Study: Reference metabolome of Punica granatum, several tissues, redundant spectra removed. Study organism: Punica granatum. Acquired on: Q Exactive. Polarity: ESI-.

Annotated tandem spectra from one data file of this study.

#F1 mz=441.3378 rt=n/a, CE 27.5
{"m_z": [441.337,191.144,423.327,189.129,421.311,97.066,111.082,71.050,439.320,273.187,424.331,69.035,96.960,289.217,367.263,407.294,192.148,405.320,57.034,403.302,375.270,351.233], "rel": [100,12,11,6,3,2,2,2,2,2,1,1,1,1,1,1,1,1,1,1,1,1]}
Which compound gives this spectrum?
Ion formula C29H45O3-; adduct and structure open.
Peaks:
  441.337 C29H45O3- precursor
  423.327 C29H43O2- loss of H2O
  375.270 C27H35O- loss of C2H10O2
  273.187 C18H25O2-
  191.144 C13H19O-
  189.129 C13H17O-
  111.082 C7H11O-
  97.066 C6H9O-
  71.050 C4H7O-
  69.035 C4H5O-
  57.034 C3H5O-

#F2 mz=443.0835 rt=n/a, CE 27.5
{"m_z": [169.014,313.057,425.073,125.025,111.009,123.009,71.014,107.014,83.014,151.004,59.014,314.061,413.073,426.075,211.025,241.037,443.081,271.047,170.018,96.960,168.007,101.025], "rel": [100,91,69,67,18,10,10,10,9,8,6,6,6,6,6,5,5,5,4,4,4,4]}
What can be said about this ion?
Ion C18H19O13-, likely [M-H]- of C18H20O13; structure open.
Peaks:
  443.081 C18H19O13- precursor
  425.073 C18H17O12- loss of H2O
  413.073 C17H17O12- loss of CH2O
  313.057 C13H13O9-
  271.047 C11H11O8-
  241.037 C10H9O7-
  211.025 C9H7O6-
  169.014 C7H5O5-
  125.025 C6H5O3-
  111.009 C5H3O3-
  101.025 C4H5O3-
  83.014 C4H3O2-
  71.014 C3H3O2-
  59.014 C2H3O2-

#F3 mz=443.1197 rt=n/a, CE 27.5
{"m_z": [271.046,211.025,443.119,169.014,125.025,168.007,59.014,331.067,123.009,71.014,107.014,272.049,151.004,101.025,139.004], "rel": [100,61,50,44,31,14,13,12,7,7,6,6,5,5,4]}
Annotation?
Ion C19H23O12-, likely [M-H]- of C19H24O12; structure open.
Possible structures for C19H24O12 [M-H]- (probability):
  0.11 CC1CC(OC2OC(COC(=O)c3cc(O)c(O)c(O)c3)C(O)C(O)C2O)CC(=O)O1 (in silico)
  0.89 something else
Peaks:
  443.119 C19H23O12- precursor
  331.067 C13H15O10-
  271.046 C11H11O8-
  211.025 C9H7O6-
  169.014 C7H5O5-
  168.007 C7H4O5-•
  125.025 C6H5O3-
  101.025 C4H5O3-
  71.014 C3H3O2-
  59.014 C2H3O2-
